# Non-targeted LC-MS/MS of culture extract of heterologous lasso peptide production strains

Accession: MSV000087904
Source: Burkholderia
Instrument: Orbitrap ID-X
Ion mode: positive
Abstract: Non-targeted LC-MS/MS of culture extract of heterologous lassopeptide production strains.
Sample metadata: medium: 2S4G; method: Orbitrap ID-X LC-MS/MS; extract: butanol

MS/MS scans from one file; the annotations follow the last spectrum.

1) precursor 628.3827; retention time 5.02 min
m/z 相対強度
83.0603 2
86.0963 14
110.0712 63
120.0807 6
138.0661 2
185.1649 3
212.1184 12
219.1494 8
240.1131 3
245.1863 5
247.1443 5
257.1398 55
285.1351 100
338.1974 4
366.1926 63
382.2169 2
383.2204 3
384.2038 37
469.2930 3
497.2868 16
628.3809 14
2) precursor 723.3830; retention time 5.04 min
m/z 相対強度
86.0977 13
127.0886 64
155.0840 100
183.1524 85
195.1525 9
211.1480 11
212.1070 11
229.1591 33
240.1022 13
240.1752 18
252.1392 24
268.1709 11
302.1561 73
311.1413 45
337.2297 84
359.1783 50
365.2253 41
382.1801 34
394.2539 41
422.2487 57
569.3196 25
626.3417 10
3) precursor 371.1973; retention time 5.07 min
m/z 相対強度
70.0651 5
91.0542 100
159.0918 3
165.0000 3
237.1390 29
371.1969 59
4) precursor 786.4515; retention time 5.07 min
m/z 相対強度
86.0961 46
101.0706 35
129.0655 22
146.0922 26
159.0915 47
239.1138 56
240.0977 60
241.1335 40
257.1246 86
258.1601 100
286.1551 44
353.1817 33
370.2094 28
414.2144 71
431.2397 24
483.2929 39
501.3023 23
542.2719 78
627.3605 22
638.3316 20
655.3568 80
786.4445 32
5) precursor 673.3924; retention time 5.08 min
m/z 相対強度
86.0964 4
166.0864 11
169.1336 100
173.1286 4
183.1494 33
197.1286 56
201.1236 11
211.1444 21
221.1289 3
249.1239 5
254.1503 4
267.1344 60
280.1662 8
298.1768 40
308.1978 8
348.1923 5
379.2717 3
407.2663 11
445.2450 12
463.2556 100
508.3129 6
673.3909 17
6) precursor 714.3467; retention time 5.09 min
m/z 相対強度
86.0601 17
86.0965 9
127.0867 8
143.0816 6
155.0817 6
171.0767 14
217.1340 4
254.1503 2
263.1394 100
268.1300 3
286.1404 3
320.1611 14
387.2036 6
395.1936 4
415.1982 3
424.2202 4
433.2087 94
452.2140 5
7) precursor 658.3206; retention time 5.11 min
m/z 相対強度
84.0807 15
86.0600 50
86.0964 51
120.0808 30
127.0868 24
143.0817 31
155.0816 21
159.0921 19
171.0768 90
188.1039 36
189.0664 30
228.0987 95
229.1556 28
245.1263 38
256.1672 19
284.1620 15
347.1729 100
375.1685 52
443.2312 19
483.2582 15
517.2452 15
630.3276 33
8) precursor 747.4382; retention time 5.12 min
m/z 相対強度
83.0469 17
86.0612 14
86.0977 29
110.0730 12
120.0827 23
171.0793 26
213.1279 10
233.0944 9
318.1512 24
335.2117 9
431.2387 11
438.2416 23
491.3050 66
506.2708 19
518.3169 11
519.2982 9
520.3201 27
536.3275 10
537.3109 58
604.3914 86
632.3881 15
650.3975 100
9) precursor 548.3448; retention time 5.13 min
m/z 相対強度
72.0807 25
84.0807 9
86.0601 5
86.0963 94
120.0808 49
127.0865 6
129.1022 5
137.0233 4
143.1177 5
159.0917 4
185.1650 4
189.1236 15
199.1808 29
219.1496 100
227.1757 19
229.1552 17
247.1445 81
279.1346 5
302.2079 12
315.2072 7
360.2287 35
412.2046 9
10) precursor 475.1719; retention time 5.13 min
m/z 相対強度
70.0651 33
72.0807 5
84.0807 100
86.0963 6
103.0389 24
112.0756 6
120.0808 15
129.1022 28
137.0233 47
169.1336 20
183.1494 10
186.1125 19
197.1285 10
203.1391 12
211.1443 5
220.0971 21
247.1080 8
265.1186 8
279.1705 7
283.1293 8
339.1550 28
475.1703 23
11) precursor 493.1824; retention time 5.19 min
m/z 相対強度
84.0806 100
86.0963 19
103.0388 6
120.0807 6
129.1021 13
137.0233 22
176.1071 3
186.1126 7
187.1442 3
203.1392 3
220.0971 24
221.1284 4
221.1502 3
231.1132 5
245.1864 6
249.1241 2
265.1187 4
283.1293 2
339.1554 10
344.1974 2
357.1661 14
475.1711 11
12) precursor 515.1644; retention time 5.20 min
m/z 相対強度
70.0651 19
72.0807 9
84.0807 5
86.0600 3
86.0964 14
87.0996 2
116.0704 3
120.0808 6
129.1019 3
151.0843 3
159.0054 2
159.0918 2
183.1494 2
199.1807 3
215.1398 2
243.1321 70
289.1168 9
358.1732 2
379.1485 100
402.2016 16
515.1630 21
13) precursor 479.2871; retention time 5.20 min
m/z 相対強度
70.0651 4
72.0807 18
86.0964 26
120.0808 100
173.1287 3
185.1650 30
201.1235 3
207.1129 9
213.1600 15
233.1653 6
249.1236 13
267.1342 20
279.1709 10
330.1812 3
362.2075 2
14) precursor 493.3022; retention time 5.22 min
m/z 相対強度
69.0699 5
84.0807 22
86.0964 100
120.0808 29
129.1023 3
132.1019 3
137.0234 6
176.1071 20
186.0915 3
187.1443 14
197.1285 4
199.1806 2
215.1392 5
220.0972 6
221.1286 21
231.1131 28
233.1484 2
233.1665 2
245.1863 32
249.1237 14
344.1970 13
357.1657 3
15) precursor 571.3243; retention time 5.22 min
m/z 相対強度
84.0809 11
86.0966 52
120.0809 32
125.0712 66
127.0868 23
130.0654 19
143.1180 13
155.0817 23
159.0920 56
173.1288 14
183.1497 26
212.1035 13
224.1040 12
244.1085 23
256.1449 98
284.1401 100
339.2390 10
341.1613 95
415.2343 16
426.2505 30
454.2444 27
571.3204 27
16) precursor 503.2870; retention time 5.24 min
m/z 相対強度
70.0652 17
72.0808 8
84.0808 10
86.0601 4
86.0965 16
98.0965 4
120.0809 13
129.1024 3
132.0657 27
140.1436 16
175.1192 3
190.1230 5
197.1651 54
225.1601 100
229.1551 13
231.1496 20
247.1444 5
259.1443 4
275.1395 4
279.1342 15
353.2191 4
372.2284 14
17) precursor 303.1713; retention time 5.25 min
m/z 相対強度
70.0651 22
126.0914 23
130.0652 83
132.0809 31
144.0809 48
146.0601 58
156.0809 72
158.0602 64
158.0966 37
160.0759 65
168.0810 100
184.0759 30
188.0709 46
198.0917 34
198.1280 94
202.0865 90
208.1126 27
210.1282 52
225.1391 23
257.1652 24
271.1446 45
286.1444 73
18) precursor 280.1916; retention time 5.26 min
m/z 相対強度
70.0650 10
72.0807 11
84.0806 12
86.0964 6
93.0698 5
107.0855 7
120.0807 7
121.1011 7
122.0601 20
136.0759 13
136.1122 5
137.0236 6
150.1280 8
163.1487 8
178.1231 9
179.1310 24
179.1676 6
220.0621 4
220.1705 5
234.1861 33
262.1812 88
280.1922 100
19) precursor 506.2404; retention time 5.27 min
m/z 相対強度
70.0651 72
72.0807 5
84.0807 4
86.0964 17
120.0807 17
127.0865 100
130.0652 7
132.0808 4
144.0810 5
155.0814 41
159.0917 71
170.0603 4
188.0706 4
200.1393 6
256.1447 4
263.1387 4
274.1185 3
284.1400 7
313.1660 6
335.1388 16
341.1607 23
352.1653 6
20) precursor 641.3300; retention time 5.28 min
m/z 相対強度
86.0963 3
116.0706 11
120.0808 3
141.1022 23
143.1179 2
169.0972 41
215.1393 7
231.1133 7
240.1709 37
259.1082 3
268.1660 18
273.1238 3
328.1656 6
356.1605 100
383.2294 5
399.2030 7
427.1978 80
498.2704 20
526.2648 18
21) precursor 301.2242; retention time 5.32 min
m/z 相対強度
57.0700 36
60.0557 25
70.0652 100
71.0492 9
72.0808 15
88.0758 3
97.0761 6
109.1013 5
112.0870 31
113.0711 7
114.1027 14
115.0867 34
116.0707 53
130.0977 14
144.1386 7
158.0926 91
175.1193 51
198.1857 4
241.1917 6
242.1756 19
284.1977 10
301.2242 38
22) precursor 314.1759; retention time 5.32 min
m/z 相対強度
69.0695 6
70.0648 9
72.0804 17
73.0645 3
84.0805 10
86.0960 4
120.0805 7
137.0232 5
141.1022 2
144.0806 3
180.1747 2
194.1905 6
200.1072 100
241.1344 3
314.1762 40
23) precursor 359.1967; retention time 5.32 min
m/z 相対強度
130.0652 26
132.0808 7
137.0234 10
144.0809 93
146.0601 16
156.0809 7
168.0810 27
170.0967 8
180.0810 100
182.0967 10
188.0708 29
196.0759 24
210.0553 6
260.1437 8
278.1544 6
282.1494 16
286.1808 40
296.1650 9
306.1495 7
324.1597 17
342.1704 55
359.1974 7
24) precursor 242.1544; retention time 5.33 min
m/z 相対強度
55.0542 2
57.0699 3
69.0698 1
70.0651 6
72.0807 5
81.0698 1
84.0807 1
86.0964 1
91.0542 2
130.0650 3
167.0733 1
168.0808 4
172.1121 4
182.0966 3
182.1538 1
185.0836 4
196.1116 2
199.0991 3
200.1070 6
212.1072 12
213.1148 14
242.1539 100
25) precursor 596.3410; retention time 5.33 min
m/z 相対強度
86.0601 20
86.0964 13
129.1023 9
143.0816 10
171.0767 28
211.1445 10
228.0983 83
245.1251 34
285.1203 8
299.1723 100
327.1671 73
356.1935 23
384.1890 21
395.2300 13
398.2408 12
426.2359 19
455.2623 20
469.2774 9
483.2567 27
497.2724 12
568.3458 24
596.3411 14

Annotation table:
1 (628.3827): Likely formula C32H49N7O6 ([M+H]+, ion C32H50N7O6+).
Peak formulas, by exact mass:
  m/z 86.0963 C5H12N+
  m/z 110.0712 C5H8N3+
  m/z 120.0807 C8H10N+
  m/z 212.1184 C13H14N3+
  m/z 219.1494 C13H19N2O+
  m/z 245.1863 C12H25N2O3+
  m/z 247.1443 C14H19N2O2+
  m/z 257.1398 C14H17N4O+
  m/z 285.1351 C15H17N4O2+
  m/z 384.2038 C20H26N5O3+
  m/z 497.2868 C26H37N6O4+
  m/z 628.3809 precursor
2 (723.3830): No annotation.
3 (371.1973): Tentative composition C21H27N2O4+.
Peak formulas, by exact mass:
  m/z 70.0651 C4H8N+
  m/z 91.0542 C7H7+
  m/z 237.1390 C16H17N2+
  m/z 371.1969 precursor
4 (786.4515): Likely formula C38H59N9O9 ([M+H]+, ion C38H60N9O9+). Likely class: Carboxylic acids and derivatives.
Peak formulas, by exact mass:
  m/z 86.0961 C5H12N+
  m/z 101.0706 C4H9N2O+
  m/z 129.0655 C5H9N2O2+
  m/z 146.0922 C5H12N3O2+
  m/z 159.0915 C10H11N2+
  m/z 239.1138 C10H15N4O3+
  m/z 240.0977 C10H14N3O4+
  m/z 241.1335 C15H17N2O+
  m/z 257.1246 C10H17N4O4+
  m/z 258.1601 C15H20N3O+
  m/z 286.1551 C16H20N3O2+
  m/z 483.2929 C22H39N6O6+
  m/z 542.2719 C26H36N7O6+
  m/z 627.3605 C31H47N8O6+
  m/z 786.4445 precursor
5 (673.3924): Likely formula C34H52N6O8 ([M+H]+, ion C34H53N6O8+). Likely class: Polypeptides.
Peak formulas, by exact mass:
  m/z 166.0864 C9H12NO2+
  m/z 169.1336 C9H17N2O+
  m/z 183.1494 C10H19N2O+
  m/z 197.1286 C10H17N2O2+
  m/z 201.1236 C9H17N2O3+
  m/z 211.1444 C11H19N2O2+
  m/z 249.1239 C13H17N2O3+
  m/z 254.1503 C12H20N3O3+
  m/z 280.1662 C14H22N3O3+
  m/z 298.1768 C14H24N3O4+
  m/z 308.1978 C16H26N3O3+
  m/z 348.1923 C18H26N3O4+
  m/z 407.2663 C21H35N4O4+
  m/z 445.2450 C23H33N4O5+
  m/z 463.2556 C23H35N4O6+
  m/z 508.3129 C25H42N5O6+
  m/z 673.3909 precursor
6 (714.3467): Likely formula C34H47N7O10 ([M+H]+, ion C34H48N7O10+). Likely class: Polypeptides.
Peak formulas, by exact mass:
  m/z 86.0601 C4H8NO+
  m/z 86.0965 C5H12N+
  m/z 127.0867 C6H11N2O+
  m/z 143.0816 C6H11N2O2+
  m/z 155.0817 C7H11N2O2+
  m/z 171.0767 C7H11N2O3+
  m/z 263.1394 C14H19N2O3+
  m/z 387.2036 C20H27N4O4+
  m/z 395.1936 C18H27N4O6+
  m/z 452.2140 C20H30N5O7+
7 (658.3206): Likely formula C31H43N7O9 ([M+H]+, ion C31H44N7O9+).
Peak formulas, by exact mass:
  m/z 84.0807 C5H10N+
  m/z 86.0600 C4H8NO+
  m/z 86.0964 C5H12N+
  m/z 120.0808 C8H10N+
  m/z 127.0868 C6H11N2O+
  m/z 143.0817 C6H11N2O2+
  m/z 155.0816 C7H11N2O2+
  m/z 159.0921 C10H11N2+
  m/z 171.0768 C7H11N2O3+
  m/z 188.1039 C7H14N3O3+
  m/z 189.0664 C10H9N2O2+
  m/z 229.1556 C11H21N2O3+
  m/z 284.1620 C14H18N7+
  m/z 630.3276 C30H44N7O8+ loss of CO
8 (747.4382): No annotation.
9 (548.3448): Likely formula C28H45N5O6 ([M+H]+, ion C28H46N5O6+).
Peak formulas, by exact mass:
  m/z 72.0807 C4H10N+
  m/z 84.0807 C5H10N+
  m/z 86.0601 C4H8NO+
  m/z 86.0963 C5H12N+
  m/z 120.0808 C8H10N+
  m/z 127.0865 C6H11N2O+
  m/z 129.1022 C6H13N2O+
  m/z 137.0233 C7H5O3+
  m/z 143.1177 C7H15N2O+
  m/z 159.0917 C10H11N2+
  m/z 185.1650 C10H21N2O+
  m/z 189.1236 C8H17N2O3+
  m/z 199.1808 C11H23N2O+
  m/z 219.1496 C13H19N2O+
  m/z 227.1757 C12H23N2O2+
  m/z 229.1552 C11H21N2O3+
  m/z 247.1445 C14H19N2O2+
  m/z 279.1346 C14H19N2O4+
  m/z 302.2079 C14H28N3O4+
  m/z 315.2072 C19H27N2O2+
  m/z 360.2287 C20H30N3O3+
10 (475.1719): The ion is C23H27N2O9+. Another ion of the same compound would help confirm this.
Peak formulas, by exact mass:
  m/z 70.0651 C4H8N+
  m/z 72.0807 C4H10N+
  m/z 84.0807 C5H10N+
  m/z 86.0963 C5H12N+
  m/z 103.0389 C4H7O3+
  m/z 112.0756 C6H10NO+
  m/z 120.0808 C8H10N+
  m/z 129.1022 C6H13N2O+
  m/z 137.0233 C7H5O3+
  m/z 169.1336 C9H17N2O+
  m/z 183.1494 C10H19N2O+
  m/z 186.1125 C9H16NO3+
  m/z 197.1285 C10H17N2O2+
  m/z 203.1391 C9H19N2O3+
  m/z 211.1443 C11H19N2O2+
  m/z 220.0971 C12H14NO3+
  m/z 247.1080 C13H15N2O3+
  m/z 265.1186 C13H17N2O4+
  m/z 279.1705 C15H23N2O3+
  m/z 283.1293 C13H19N2O5+
  m/z 339.1550 C16H23N2O6+
  m/z 475.1703 precursor
11 (493.1824): Likely formula C23H28N2O10 ([M+H]+, ion C23H29N2O10+).
Peak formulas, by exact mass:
  m/z 84.0806 C5H10N+
  m/z 86.0963 C5H12N+
  m/z 103.0388 C4H7O3+
  m/z 120.0807 C8H10N+
  m/z 129.1021 C6H13N2O+
  m/z 137.0233 C7H5O3+
  m/z 186.1126 C9H16NO3+
  m/z 220.0971 C12H14NO3+
  m/z 231.1132 C13H15N2O2+
  m/z 265.1187 C13H17N2O4+
  m/z 339.1554 C16H23N2O6+
  m/z 357.1661 C16H25N2O7+
  m/z 475.1711 C23H27N2O9+ loss of H2O
Ranked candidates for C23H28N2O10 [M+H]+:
  O=C(NCCCCC(NC(=O)c1cccc(O)c1O)C(=O)OCC(O)CO)c1cccc(O)c1O (in silico): 0.13
  O=C(NCCCCC(NC(=O)c1cccc(O)c1O)C(=O)OC(CO)CO)c1cccc(O)c1O (in silico): 0.03
  not listed: 0.84
12 (515.1644): Likely formula C23H28N2O10 ([M+Na]+, ion C23H28N2NaO10+).
Peak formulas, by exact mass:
  m/z 70.0651 C4H8N+
  m/z 72.0807 C4H10N+
  m/z 84.0807 C5H10N+
  m/z 86.0964 C5H12N+
  m/z 120.0808 C8H10N+
  m/z 243.1321 C9H20N2NaO4+
  m/z 289.1168 C13H18N2NaO4+
  m/z 379.1485 C16H24N2NaO7+
  m/z 515.1630 precursor
Ranked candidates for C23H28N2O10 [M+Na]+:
  O=C(NCCCCC(NC(=O)c1cccc(O)c1O)C(=O)OCC(O)CO)c1cccc(O)c1O (in silico): 0.17
  not listed: 0.83
13 (479.2871): Likely formula C24H38N4O6 ([M+H]+, ion C24H39N4O6+).
Peak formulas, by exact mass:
  m/z 72.0807 C4H10N+
  m/z 86.0964 C5H12N+
  m/z 120.0808 C8H10N+
  m/z 185.1650 C10H21N2O+
  m/z 207.1129 C11H15N2O2+
  m/z 213.1600 C11H21N2O2+
  m/z 233.1653 C14H21N2O+
  m/z 249.1236 C13H17N2O3+
  m/z 267.1342 C13H19N2O4+
  m/z 279.1709 C15H23N2O3+
14 (493.3022): Likely formula C25H40N4O6 ([M+H]+, ion C25H41N4O6+). Likely class: Polypeptides.
Peak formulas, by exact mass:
  m/z 69.0699 C5H9+
  m/z 84.0807 C5H10N+
  m/z 86.0964 C5H12N+
  m/z 120.0808 C8H10N+
  m/z 137.0234 C7H5O3+
  m/z 176.1071 C11H14NO+
  m/z 187.1443 C9H19N2O2+
  m/z 215.1392 C10H19N2O3+
  m/z 220.0972 C12H14NO3+
  m/z 221.1286 C12H17N2O2+
  m/z 231.1131 C13H15N2O2+
  m/z 245.1863 C12H25N2O3+
  m/z 249.1237 C13H17N2O3+
  m/z 344.1970 C19H26N3O3+
15 (571.3243): Likely formula C29H42N6O6 ([M+H]+, ion C29H43N6O6+). Likely class: Polypeptides.
Peak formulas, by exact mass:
  m/z 84.0809 C5H10N+
  m/z 86.0966 C5H12N+
  m/z 120.0809 C8H10N+
  m/z 125.0712 C6H9N2O+
  m/z 127.0868 C6H11N2O+
  m/z 130.0654 C9H8N+
  m/z 143.1180 C7H15N2O+
  m/z 155.0817 C7H11N2O2+
  m/z 159.0920 C10H11N2+
  m/z 173.1288 C8H17N2O2+
  m/z 183.1497 C10H19N2O+
  m/z 212.1035 C9H14N3O3+
  m/z 244.1085 C13H14N3O2+
  m/z 256.1449 C15H18N3O+
  m/z 284.1401 C16H18N3O2+
  m/z 339.2390 C17H31N4O3+
  m/z 341.1613 C18H21N4O3+
  m/z 415.2343 C22H31N4O4+
  m/z 426.2505 C23H32N5O3+
  m/z 454.2444 C24H32N5O4+
  m/z 571.3204 precursor
16 (503.2870): Likely formula C26H38N4O6 ([M+H]+, ion C26H39N4O6+). Likely class: Carboxylic acids and derivatives.
Peak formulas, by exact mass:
  m/z 70.0652 C4H8N+
  m/z 72.0808 C4H10N+
  m/z 84.0808 C5H10N+
  m/z 86.0965 C5H12N+
  m/z 120.0809 C8H10N+
  m/z 132.0657 C5H10NO3+
  m/z 140.1436 C9H18N+
  m/z 190.1230 C12H16NO+
  m/z 197.1651 C11H21N2O+
  m/z 225.1601 C12H21N2O2+
  m/z 229.1551 C11H21N2O3+
  m/z 231.1496 C14H19N2O+
  m/z 247.1444 C14H19N2O2+
  m/z 275.1395 C15H19N2O3+
  m/z 279.1342 C14H19N2O4+
  m/z 372.2284 C21H30N3O3+
17 (303.1713): Likely formula C17H22N2O3 ([M+H]+, ion C17H23N2O3+).
Peak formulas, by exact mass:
  m/z 70.0651 C4H8N+
  m/z 126.0914 C7H12NO+
  m/z 130.0652 C9H8N+
  m/z 132.0809 C9H10N+
  m/z 144.0809 C10H10N+
  m/z 146.0601 C9H8NO+
  m/z 156.0809 C11H10N+
  m/z 158.0602 C10H8NO+
  m/z 158.0966 C11H12N+
  m/z 160.0759 C10H10NO+
  m/z 168.0810 C12H10N+
  m/z 184.0759 C12H10NO+
  m/z 188.0709 C11H10NO2+
  m/z 198.0917 C13H12NO+
  m/z 198.1280 C14H16N+
  m/z 202.0865 C12H12NO2+
  m/z 208.1126 C15H14N+ loss of C2H9NO3
  m/z 210.1282 C15H16N+ loss of C2H7NO3
  m/z 225.1391 C15H17N2+ loss of C2H6O3
  m/z 257.1652 C16H21N2O+ loss of CH2O2
  m/z 271.1446 C16H19N2O2+ loss of CH4O
  m/z 286.1444 C17H20NO3+ loss of NH3
18 (280.1916): Likely formula C16H25NO3 ([M+H]+, ion C16H26NO3+).
Peak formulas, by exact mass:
  m/z 70.0650 C4H8N+
  m/z 72.0807 C4H10N+
  m/z 84.0806 C5H10N+
  m/z 86.0964 C5H12N+
  m/z 93.0698 C7H9+
  m/z 107.0855 C8H11+
  m/z 120.0807 C8H10N+
  m/z 121.1011 C9H13+
  m/z 122.0601 C7H8NO+
  m/z 136.0759 C8H10NO+
  m/z 136.1122 C9H14N+
  m/z 137.0236 C7H5O3+
  m/z 150.1280 C10H16N+
  m/z 163.1487 C12H19+
  m/z 178.1231 C11H16NO+
  m/z 179.1310 C11H17NO+•
  m/z 220.1705 C14H22NO+ loss of C2H4O2
  m/z 234.1861 C15H24NO+ loss of CH2O2
  m/z 262.1812 C16H24NO2+ loss of H2O
  m/z 280.1922 precursor
19 (506.2404): Likely formula C27H31N5O5 ([M+H]+, ion C27H32N5O5+). Likely class: Polypeptides.
Peak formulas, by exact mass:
  m/z 70.0651 C4H8N+
  m/z 72.0807 C4H10N+
  m/z 84.0807 C5H10N+
  m/z 86.0964 C5H12N+
  m/z 120.0807 C8H10N+
  m/z 127.0865 C6H11N2O+
  m/z 130.0652 C9H8N+
  m/z 132.0808 C9H10N+
  m/z 144.0810 C10H10N+
  m/z 155.0814 C7H11N2O2+
  m/z 159.0917 C10H11N2+
  m/z 170.0603 C11H8NO+
  m/z 200.1393 C9H18N3O2+
  m/z 256.1447 C15H18N3O+
  m/z 263.1387 C14H19N2O3+
  m/z 284.1400 C16H18N3O2+
  m/z 313.1660 C17H21N4O2+
  m/z 335.1388 C20H19N2O3+
  m/z 341.1607 C18H21N4O3+
  m/z 352.1653 C20H22N3O3+
Ranked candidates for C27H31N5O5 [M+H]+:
  NCC(=O)N1CCCC1C(=O)NC(Cc1c[nH]c2ccccc12)C(=O)NC(Cc1ccccc1)C(=O)O (in silico): 0.19
  not listed: 0.81
20 (641.3300): Likely formula C32H44N6O8 ([M+H]+, ion C32H45N6O8+).
Peak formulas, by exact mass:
  m/z 116.0706 C5H10NO2+
  m/z 141.1022 C7H13N2O+
  m/z 169.0972 C8H13N2O2+
  m/z 215.1393 C10H19N2O3+
  m/z 231.1133 C13H15N2O2+
  m/z 240.1709 C12H22N3O2+
  m/z 268.1660 C13H22N3O3+
  m/z 328.1656 C18H22N3O3+
  m/z 356.1605 C19H22N3O4+
  m/z 383.2294 C18H31N4O5+
  m/z 427.1978 C22H27N4O5+
  m/z 498.2704 C26H36N5O5+
  m/z 526.2648 C27H36N5O6+
21 (301.2242): Likely formula C14H28N4O3 ([M+H]+, ion C14H29N4O3+).
Peak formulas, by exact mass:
  m/z 57.0700 C4H9+
  m/z 70.0652 C4H8N+
  m/z 71.0492 C4H7O+
  m/z 72.0808 C4H10N+
  m/z 97.0761 C5H9N2+
  m/z 109.1013 C8H13+
  m/z 112.0870 C5H10N3+
  m/z 113.0711 C5H9N2O+
  m/z 114.1027 C5H12N3+
  m/z 115.0867 C5H11N2O+
  m/z 116.0707 C5H10NO2+
  m/z 130.0977 C5H12N3O+
  m/z 144.1386 C8H18NO+
  m/z 158.0926 C6H12N3O2+
  m/z 175.1193 C6H15N4O2+
  m/z 198.1857 C12H24NO+
  m/z 241.1917 C13H25N2O2+ loss of CH4N2O
  m/z 242.1756 C13H24NO3+ loss of CH5N3
  m/z 284.1977 C14H26N3O3+ loss of NH3
  m/z 301.2242 precursor
Ranked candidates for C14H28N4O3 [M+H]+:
  5-(diaminomethylideneamino)-2-(octanoylamino)pentanoic acid, CCCCCCCC(=O)NC(CCCNC(=N)N)C(=O)O (in silico): 0.12
  not listed: 0.88
22 (314.1759): Tentative composition C19H24NO3+.
Peak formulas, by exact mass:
  m/z 69.0695 C5H9+
  m/z 70.0648 C4H8N+
  m/z 72.0804 C4H10N+
  m/z 84.0805 C5H10N+
  m/z 120.0805 C8H10N+
  m/z 137.0232 C7H5O3+
  m/z 200.1072 C13H14NO+
  m/z 314.1762 precursor
23 (359.1967): Likely formula C20H26N2O4 ([M+H]+, ion C20H27N2O4+).
Peak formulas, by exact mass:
  m/z 130.0652 C9H8N+
  m/z 132.0808 C9H10N+
  m/z 137.0234 C7H5O3+
  m/z 144.0809 C10H10N+
  m/z 146.0601 C9H8NO+
  m/z 156.0809 C11H10N+
  m/z 168.0810 C12H10N+
  m/z 170.0967 C12H12N+
  m/z 180.0810 C13H10N+
  m/z 182.0967 C13H12N+
  m/z 188.0708 C11H10NO2+
  m/z 196.0759 C13H10NO+
  m/z 260.1437 C19H18N+ loss of CH9NO4
  m/z 278.1544 C19H20NO+ loss of CH7NO3
  m/z 282.1494 C18H20NO2+ loss of C2H7NO2
  m/z 286.1808 C18H24NO2+ loss of C2H3NO2
  m/z 296.1650 C19H22NO2+ loss of CH5NO2
  m/z 306.1495 C20H20NO2+ loss of 2 H2O + NH3
  m/z 324.1597 C20H22NO3+ loss of H2O + NH3
  m/z 342.1704 C20H24NO4+ loss of NH3
  m/z 359.1974 precursor
Ranked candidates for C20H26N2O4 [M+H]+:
  O=C(O)CCCCCCCC1NC(C(=O)O)Cc2c1[nH]c1ccccc21 (in silico): 0.15
  not listed: 0.85
24 (242.1544): The ion is C16H20NO+.
Peak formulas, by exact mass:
  m/z 55.0542 C4H7+
  m/z 57.0699 C4H9+
  m/z 69.0698 C5H9+
  m/z 70.0651 C4H8N+
  m/z 72.0807 C4H10N+
  m/z 81.0698 C6H9+
  m/z 84.0807 C5H10N+
  m/z 86.0964 C5H12N+
  m/z 91.0542 C7H7+
  m/z 130.0650 C9H8N+
  m/z 168.0808 C12H10N+ loss of C4H10O
  m/z 172.1121 C12H14N+ loss of C4H6O
  m/z 182.0966 C13H12N+ loss of C3H8O
  m/z 185.0836 C12H11NO+•
  m/z 196.1116 C14H14N+ loss of C2H6O
  m/z 199.0991 C13H13NO+•
  m/z 200.1070 C13H14NO+ loss of C3H6
  m/z 212.1072 C14H14NO+ loss of C2H6
  m/z 213.1148 C14H15NO+•
  m/z 242.1539 precursor
25 (596.3410): Likely formula C27H45N7O8 ([M+H]+, ion C27H46N7O8+). Likely class: Carboxylic acids and derivatives.
Peak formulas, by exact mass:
  m/z 86.0601 C4H8NO+
  m/z 86.0964 C5H12N+
  m/z 129.1023 C6H13N2O+
  m/z 143.0816 C6H11N2O2+
  m/z 171.0767 C7H11N2O3+
  m/z 211.1445 C11H19N2O2+
  m/z 228.0983 C9H14N3O4+
  m/z 245.1251 C9H17N4O4+
  m/z 285.1203 C11H17N4O5+
  m/z 299.1723 C13H23N4O4+
  m/z 327.1671 C14H23N4O5+
  m/z 356.1935 C15H26N5O5+
  m/z 384.1890 C16H26N5O6+
  m/z 395.2300 C19H31N4O5+
  m/z 398.2408 C18H32N5O5+
  m/z 426.2359 C19H32N5O6+
  m/z 469.2774 C21H37N6O6+
  m/z 483.2567 C21H35N6O7+
  m/z 497.2724 C22H37N6O7+ loss of C5H9NO
  m/z 568.3458 C26H46N7O7+ loss of CO
  m/z 596.3411 precursor
